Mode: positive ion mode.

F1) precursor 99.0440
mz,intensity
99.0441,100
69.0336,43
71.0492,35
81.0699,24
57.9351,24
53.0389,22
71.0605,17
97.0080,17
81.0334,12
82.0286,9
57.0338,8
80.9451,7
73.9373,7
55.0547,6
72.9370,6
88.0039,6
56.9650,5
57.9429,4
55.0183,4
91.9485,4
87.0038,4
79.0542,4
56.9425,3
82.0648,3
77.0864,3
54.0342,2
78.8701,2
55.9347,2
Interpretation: The ion is C5H7O2+. tR 3.3 min.
Assigned peaks: m/z 99.0441 C5H7O2+ (precursor) | m/z 81.0334 C5H5O+ (loss of H2O) | m/z 71.0492 C4H7O+ (loss of CO) | m/z 69.0336 C4H5O+ (loss of CH2O) | m/z 57.0338 C3H5O+ (loss of C2H2O) | m/z 55.0547 C4H7+ (loss of CO2) | m/z 55.0183 C3H3O+ (loss of C2H4O) | m/z 53.0389 C4H5+ (loss of CH2O2)

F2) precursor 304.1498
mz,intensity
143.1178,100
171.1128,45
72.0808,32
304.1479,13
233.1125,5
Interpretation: Likely formula C12H21N3O6 ([M+H]+, ion C12H22N3O6+). Class: Polypeptides. tR 3.7 min.
Possible structures for C12H21N3O6 [M+H]+ (probability): Val-Ala-Asp, CC(NC(=O)C(N)C(C)C)C(=O)NC(CC(=O)O)C(=O)O (0.08) | Ala-Val-Asp, CC(N)C(=O)NC(C(=O)NC(CC(=O)O)C(=O)O)C(C)C (0.03) | not listed (0.89)
Assigned peaks: m/z 304.1479 C12H22N3O6+ (precursor) | m/z 233.1125 C9H17N2O5+ (loss of C3H5NO) | m/z 171.1128 C8H15N2O2+ (loss of C4H7NO4) | m/z 143.1178 C7H15N2O+ (loss of C5H7NO5) | m/z 72.0808 C4H10N+

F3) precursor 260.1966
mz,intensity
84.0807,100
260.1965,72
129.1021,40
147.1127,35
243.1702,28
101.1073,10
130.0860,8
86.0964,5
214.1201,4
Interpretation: [M+H]+, C12H25N3O3, CC(C)CC(NC(=O)C(N)CCCCN)C(=O)O, H-Lys-Leu-OH [level 2] The spectrum does not separate it from Lysyl-Isoleucine (CCC(C)C(NC(=O)C(N)CCCCN)C(=O)O). Belongs to Carboxylic acids and derivatives. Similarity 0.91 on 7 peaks. tR 3.5 min.
Assigned peaks: m/z 260.1965 C12H26N3O3+ (precursor) | m/z 243.1702 C12H23N2O3+ (loss of NH3) | m/z 147.1127 C6H15N2O2+ (loss of C6H11NO) | m/z 130.0860 C6H12NO2+ (loss of C6H14N2O) | m/z 129.1021 C6H13N2O+ (loss of C6H13NO2) | m/z 101.1073 C5H13N2+ (loss of C7H13NO3) | m/z 86.0964 C5H12N+ (loss of C7H14N2O3) | m/z 84.0807 C5H10N+ (loss of C7H16N2O3)

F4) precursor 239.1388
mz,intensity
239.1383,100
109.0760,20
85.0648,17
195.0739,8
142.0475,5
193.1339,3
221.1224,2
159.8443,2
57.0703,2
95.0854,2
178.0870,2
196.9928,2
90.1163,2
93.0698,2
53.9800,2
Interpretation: The ion is C12H19N2O3+. tR 3.5 min.
Assigned peaks: m/z 239.1383 C12H19N2O3+ (precursor) | m/z 193.1339 C11H17N2O+ (loss of CH2O2) | m/z 178.0870 C10H12NO2+ (loss of C2H7NO) | m/z 109.0760 C6H9N2+ (loss of C6H10O3) | m/z 95.0854 C7H11+ (loss of C5H8N2O3) | m/z 93.0698 C7H9+ (loss of C5H10N2O3) | m/z 85.0648 C5H9O+ (loss of C7H10N2O2) | m/z 57.0703 C4H9+ (loss of C8H10N2O3)

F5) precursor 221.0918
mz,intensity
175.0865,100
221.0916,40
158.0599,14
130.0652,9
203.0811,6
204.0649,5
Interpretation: Likely formula C11H12N2O3 ([M+H]+, ion C11H13N2O3+). Class: Indoles and derivatives. tR 3.8 min.
Possible structures for C11H12N2O3 [M+H]+ (probability): Oxindolylalanine, NC(CC1C(=O)Nc2ccccc21)C(=O)O (0.38) | O=C(O)C1CC2c3ccccc3NOC2N1 (0.04) | 2-(3-amino-2-oxo-3,4-dihydro-1H-quinolin-4-yl)acetic acid, NC1C(=O)Nc2ccccc2C1CC(=O)O (0.04) | O=C(O)C1CC2(O)c3ccccc3NC2N1 (0.03) | not listed (0.51)
Assigned peaks: m/z 221.0916 C11H13N2O3+ (precursor) | m/z 204.0649 C11H10NO3+ (loss of NH3) | m/z 203.0811 C11H11N2O2+ (loss of H2O) | m/z 175.0865 C10H11N2O+ (loss of CH2O2) | m/z 158.0599 C10H8NO+ (loss of CH5NO2) | m/z 130.0652 C9H8N+ (loss of C2H5NO3)

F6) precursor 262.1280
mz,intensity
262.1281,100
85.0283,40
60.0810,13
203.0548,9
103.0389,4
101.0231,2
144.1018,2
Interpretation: [M+H]+ of CAR 4:1;O2, C11H19NO6; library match, given at the level the spectrum supports. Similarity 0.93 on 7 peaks. tR 3.3 min.
Assigned peaks: m/z 262.1281 C11H20NO6+ (precursor) | m/z 203.0548 C8H11O6+ (loss of C3H9N) | m/z 144.1018 C7H14NO2+ (loss of C4H6O4) | m/z 103.0389 C4H7O3+ (loss of C7H13NO3) | m/z 101.0231 C4H5O3+ (loss of C7H15NO3) | m/z 85.0283 C4H5O2+ (loss of C7H15NO4) | m/z 60.0810 C3H10N+

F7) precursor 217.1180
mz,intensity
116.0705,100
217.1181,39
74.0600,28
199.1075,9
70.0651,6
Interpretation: H-thr-pro-oh, C9H16N2O4, [M+H]+, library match (level 2). SMILES OC(C)C(N)C(=O)N1CCCC1C(=O)O. Class: Organic acids and derivatives > Carboxylic acids and derivatives. tR 3.3 min.
Assigned peaks: m/z 217.1181 C9H17N2O4+ (precursor) | m/z 199.1075 C9H15N2O3+ (loss of H2O) | m/z 116.0705 C5H10NO2+ (*N1CCCC1C(=O)O) | m/z 74.0600 C3H8NO+ (loss of C6H9NO3) | m/z 70.0651 C4H8N+ pyrrolinium (proline/pyrrolidine immonium)

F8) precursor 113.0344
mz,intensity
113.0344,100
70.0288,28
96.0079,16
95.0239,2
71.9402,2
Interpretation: The ion is C4H5N2O2+. Class: Diazines. tR 3.8 min.
Assigned peaks: m/z 113.0344 C4H5N2O2+ (precursor) | m/z 96.0079 C4H2NO2+ (loss of NH3) | m/z 95.0239 C4H3N2O+ (loss of H2O) | m/z 70.0288 C3H4NO+ (loss of HNCO)

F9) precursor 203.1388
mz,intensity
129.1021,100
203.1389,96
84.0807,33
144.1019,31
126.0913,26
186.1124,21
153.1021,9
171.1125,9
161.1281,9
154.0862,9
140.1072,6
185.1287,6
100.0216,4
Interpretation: Level 3: related to the [M+H]+ ion of N-alpha-acetyllysine, CC(O)=NC(CCCCN)C(=O)O, with +CH2 (+14.0157 Da). Ion C9H19N2O3+, neutral C9H18N2O3. The link is tentative. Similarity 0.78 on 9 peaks. tR 3.8 min.
Assigned peaks: m/z 203.1389 C9H19N2O3+ (precursor) | m/z 186.1124 C9H16NO3+ (loss of NH3) | m/z 185.1287 C9H17N2O2+ (loss of H2O) | m/z 171.1125 C8H15N2O2+ (loss of CH4O) | m/z 161.1281 C7H17N2O2+ (loss of C2H2O) | m/z 154.0862 C8H12NO2+ (loss of CH7NO) | m/z 153.1021 C8H13N2O+ (loss of CH6O2) | m/z 144.1019 C7H14NO2+ (loss of C2H5NO) | m/z 140.1072 C8H14NO+ (loss of CH5NO2) | m/z 129.1021 C6H13N2O+ (loss of C3H6O2) | m/z 126.0913 C7H12NO+ (loss of C2H7NO2) | m/z 84.0807 C5H10N+ (loss of C4H9NO3)

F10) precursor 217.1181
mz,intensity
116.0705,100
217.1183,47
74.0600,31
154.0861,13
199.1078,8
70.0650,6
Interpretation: C9H16N2O4, [M+H]+: H-thr-pro-oh or an isomer (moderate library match). O=C(O)C1CCCN1C(=O)C(N)C(C)O. Compound class: Carboxylic acids and derivatives. tR 3.8 min.
Assigned peaks: m/z 217.1183 C9H17N2O4+ (precursor) | m/z 199.1078 C9H15N2O3+ (loss of H2O) | m/z 154.0861 C8H12NO2+ (loss of CH5NO2) | m/z 116.0705 C5H10NO2+ (loss of C4H7NO2) | m/z 74.0600 C3H8NO+ (loss of C6H9NO3) | m/z 70.0650 C4H8N+ (loss of C5H9NO4)

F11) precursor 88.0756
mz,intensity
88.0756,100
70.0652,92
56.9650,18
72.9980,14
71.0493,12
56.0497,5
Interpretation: Likely formula C4H9NO ([M+H]+, ion C4H10NO+). tR 3.5 min.
Possible structures for C4H9NO [M+H]+ (probability): 3-iminobutan-2-ol, CC(=N)C(C)O (0.09) | 4-iminobutan-2-ol, CC(O)CC=N (0.08) | 4-iminobutan-1-ol, N=CCCCO (0.05) | not listed (0.78)
Assigned peaks: m/z 88.0756 C4H10NO+ (precursor) | m/z 71.0493 C4H7O+ (loss of NH3) | m/z 70.0652 C4H8N+ (loss of H2O) | m/z 56.0497 C3H6N+ (loss of CH4O)

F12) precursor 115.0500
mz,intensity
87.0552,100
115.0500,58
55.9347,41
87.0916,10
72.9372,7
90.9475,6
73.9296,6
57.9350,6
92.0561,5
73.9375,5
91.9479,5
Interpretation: Likely formula C4H6N2O2 ([M+H]+, ion C4H7N2O2+). tR 3.5 min.
Possible structures for C4H6N2O2 [M+H]+ (probability): 2,5-Diketopiperazine, OC1=NCC(O)=NC1 (0.07) | Dioxy-creatinine, CN1CC(O)=NC1=O (0.07) | not listed (0.86)
Assigned peaks: m/z 115.0500 C4H7N2O2+ (precursor) | m/z 87.0552 C3H7N2O+ (loss of CO)

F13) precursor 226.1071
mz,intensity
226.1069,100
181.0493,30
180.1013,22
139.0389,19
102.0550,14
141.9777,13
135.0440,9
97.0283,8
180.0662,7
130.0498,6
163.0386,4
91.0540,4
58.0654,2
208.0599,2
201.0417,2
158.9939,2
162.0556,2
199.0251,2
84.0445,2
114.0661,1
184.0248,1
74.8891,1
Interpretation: Likely formula C11H15NO4 ([M+H]+, ion C11H16NO4+). Class: Carboxylic acids and derivatives. tR 3.8 min.
Assigned peaks: m/z 226.1069 C11H16NO4+ (precursor) | m/z 181.0493 C9H9O4+ (loss of C2H7N) | m/z 180.1013 C10H14NO2+ (loss of CH2O2) | m/z 180.0662 C9H10NO3+ (loss of C2H6O) | m/z 163.0386 C9H7O3+ (loss of C2H9NO) | m/z 162.0556 C9H8NO2+ (loss of C2H8O2) | m/z 139.0389 C7H7O3+ (loss of C4H9NO) | m/z 135.0440 C8H7O2+ (loss of C3H9NO2) | m/z 130.0498 C5H8NO3+ (loss of C6H8O) | m/z 102.0550 C4H8NO2+ (loss of C7H8O2) | m/z 97.0283 C5H5O2+ (loss of C6H11NO2) | m/z 91.0540 C7H7+ (loss of C4H9NO4) | m/z 84.0445 C4H6NO+ (loss of C7H10O3) | m/z 58.0654 C3H8N+ (loss of C8H8O4)

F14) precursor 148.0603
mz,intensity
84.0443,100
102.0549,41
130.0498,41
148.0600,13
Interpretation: Neutral formula C5H9NO4 ([M+H]+); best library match glutamic acid, SMILES NC(CCC(=O)O)C(=O)O. Compound class: Carboxylic acids and derivatives. tR 3.5 min.
Assigned peaks: m/z 148.0600 C5H10NO4+ (precursor) | m/z 130.0498 C5H8NO3+ (loss of H2O) | m/z 102.0549 C4H8NO2+ (loss of CH2O2) | m/z 84.0443 C4H6NO+ (loss of CH2O2 + H2O)

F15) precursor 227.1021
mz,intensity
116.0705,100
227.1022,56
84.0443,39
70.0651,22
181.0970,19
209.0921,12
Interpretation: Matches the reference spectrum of PyroGlu-Pro. Formula C10H14N2O4, ion [M+H]+, structure O=C1CCC(C(=O)N2CCCC2C(=O)O)N1. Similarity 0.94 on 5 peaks. tR 3.2 min.
Assigned peaks: m/z 227.1022 C10H15N2O4+ (precursor) | m/z 209.0921 C10H13N2O3+ (loss of H2O) | m/z 181.0970 C9H13N2O2+ (loss of CH2O2) | m/z 116.0705 C5H10NO2+ (loss of C5H5NO2) | m/z 84.0443 C4H6NO+ (*C1CCC(=O)N1) | m/z 70.0651 C4H8N+ pyrrolinium (proline/pyrrolidine immonium)

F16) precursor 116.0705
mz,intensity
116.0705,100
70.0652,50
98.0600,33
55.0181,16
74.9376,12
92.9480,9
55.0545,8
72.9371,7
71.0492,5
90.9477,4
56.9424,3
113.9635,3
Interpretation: The ion is C5H10NO2+. Possibly formed in the source. tR 3.3 min.
Assigned peaks: m/z 116.0705 C5H10NO2+ (precursor) | m/z 98.0600 C5H8NO+ (loss of H2O) | m/z 71.0492 C4H7O+ (loss of CH3NO) | m/z 70.0652 C4H8N+ (loss of CH2O2) | m/z 55.0545 C4H7+ (loss of CH3NO2) | m/z 55.0181 C3H3O+ (loss of C2H7NO)

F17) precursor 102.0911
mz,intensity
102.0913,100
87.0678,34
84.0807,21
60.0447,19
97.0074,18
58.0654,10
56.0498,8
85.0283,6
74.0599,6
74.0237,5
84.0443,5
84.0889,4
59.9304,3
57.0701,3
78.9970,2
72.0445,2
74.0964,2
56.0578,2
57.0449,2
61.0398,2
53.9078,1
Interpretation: The ion is C5H12NO+. tR 3.3 min.
Assigned peaks: m/z 102.0913 C5H12NO+ (precursor) | m/z 84.0807 C5H10N+ (loss of H2O) | m/z 74.0964 C4H12N+ (loss of CO) | m/z 74.0599 C3H8NO+ (loss of C2H4) | m/z 72.0445 C3H6NO+ (loss of C2H6) | m/z 60.0447 C2H6NO+ (loss of C3H6) | m/z 58.0654 C3H8N+ (loss of C2H4O) | m/z 57.0701 C4H9+ (loss of CH3NO) | m/z 56.0498 C3H6N+ (loss of C2H6O)

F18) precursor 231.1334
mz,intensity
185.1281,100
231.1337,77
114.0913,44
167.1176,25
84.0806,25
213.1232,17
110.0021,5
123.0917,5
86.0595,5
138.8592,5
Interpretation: Likely formula C10H18N2O4 ([M+H]+, ion C10H19N2O4+). Class: Carboxylic acids and derivatives. tR 3.3 min.
Assigned peaks: m/z 231.1337 C10H19N2O4+ (precursor) | m/z 213.1232 C10H17N2O3+ (loss of H2O) | m/z 185.1281 C9H17N2O2+ (loss of CH2O2) | m/z 167.1176 C9H15N2O+ (loss of CH2O2 + H2O) | m/z 123.0917 C7H11N2+ (loss of C3H8O4) | m/z 114.0913 C6H12NO+ (loss of C4H7NO3) | m/z 86.0595 C4H8NO+ (loss of C6H11NO3) | m/z 84.0806 C5H10N+ (loss of C5H9NO4)

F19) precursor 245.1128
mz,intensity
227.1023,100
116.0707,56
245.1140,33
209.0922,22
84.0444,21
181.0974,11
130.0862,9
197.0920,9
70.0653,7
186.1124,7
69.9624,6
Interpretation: The ion is C10H17N2O5+. tR 3.4 min.
Possible structures for C10H16N2O5 [M+H]+ (probability): Glu-Pro, NC(CCC(=O)O)C(=O)N1CCCC1C(=O)O (0.24) | not listed (0.76)
Assigned peaks: m/z 245.1140 C10H17N2O5+ (precursor) | m/z 227.1023 C10H15N2O4+ (loss of H2O) | m/z 209.0922 C10H13N2O3+ (loss of 2 H2O) | m/z 197.0920 C9H13N2O3+ (loss of CH4O2) | m/z 186.1124 C9H16NO3+ (loss of CHNO2) | m/z 181.0974 C9H13N2O2+ (loss of CH2O2 + H2O) | m/z 130.0862 C6H12NO2+ (loss of C4H5NO3) | m/z 116.0707 C5H10NO2+ (loss of C5H7NO3) | m/z 84.0444 C4H6NO+ (loss of C6H11NO4) | m/z 70.0653 C4H8N+ (loss of C6H9NO5)

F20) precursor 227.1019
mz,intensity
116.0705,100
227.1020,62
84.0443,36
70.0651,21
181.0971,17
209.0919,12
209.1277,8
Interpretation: Level 2: PyroGlu-Pro | C10H14N2O4 | [M+H]+ | O=C1CCC(C(=O)N2CCCC2C(=O)O)N1. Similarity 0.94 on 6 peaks. tR 3.5 min.
Assigned peaks: m/z 227.1020 C10H15N2O4+ (precursor) | m/z 209.0919 C10H13N2O3+ (loss of H2O) | m/z 181.0971 C9H13N2O2+ (loss of CH2O2) | m/z 116.0705 C5H10NO2+ (loss of C5H5NO2) | m/z 84.0443 C4H6NO+ (*C1CCC(=O)N1) | m/z 70.0651 C4H8N+ pyrrolinium (proline/pyrrolidine immonium)

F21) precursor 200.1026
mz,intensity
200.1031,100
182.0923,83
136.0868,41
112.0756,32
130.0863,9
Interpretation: Likely formula C8H13N3O3 ([M+H]+, ion C8H14N3O3+). tR 3.2 min.
Assigned peaks: m/z 200.1031 C8H14N3O3+ (precursor) | m/z 182.0923 C8H12N3O2+ (loss of H2O) | m/z 136.0868 C7H10N3+ (loss of CH2O2 + H2O) | m/z 130.0863 C6H12NO2+ (loss of C2H2N2O) | m/z 112.0756 C6H10NO+ (loss of C2H4N2O2)

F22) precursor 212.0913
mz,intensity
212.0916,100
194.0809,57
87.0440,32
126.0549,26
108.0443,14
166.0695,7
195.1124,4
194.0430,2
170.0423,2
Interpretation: The ion is C10H14NO4+. tR 3.5 min.
Possible structures for C10H13NO4 [M+H]+ (probability): 4-[2-formyl-5-(hydroxymethyl)pyrrol-1-yl]butanoic acid, O=Cc1ccc(CO)n1CCCC(=O)O (0.15) | 4-[5-hydroxy-2-(hydroxymethyl)pyridin-1-ium-1-yl]butanoate, O=C([O-])CCC[n+]1cc(O)ccc1CO (0.08) | 4-(3-hydroxy-2-methyl-4-oxo-1-pyridinyl)butanoic acid, Cc1c(O)c(=O)ccn1CCCC(=O)O (0.03) | not listed (0.74)
Assigned peaks: m/z 212.0916 C10H14NO4+ (precursor) | m/z 194.0809 C10H12NO3+ (loss of H2O) | m/z 126.0549 C6H8NO2+ (loss of C4H6O2) | m/z 108.0443 C6H6NO+ (loss of C4H8O3) | m/z 87.0440 C4H7O2+ (loss of C6H7NO2)

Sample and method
Organism: Homo sapiens
Preparation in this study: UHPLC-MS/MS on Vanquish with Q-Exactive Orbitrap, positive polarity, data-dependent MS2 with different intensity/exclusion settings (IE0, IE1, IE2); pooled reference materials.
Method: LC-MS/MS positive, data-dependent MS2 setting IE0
Extract: wet
Treatment: omnivore diet
Material: stool
Dataset: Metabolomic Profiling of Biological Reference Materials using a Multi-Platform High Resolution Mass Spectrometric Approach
Keywords: Metabolomics, Biofluid
Repository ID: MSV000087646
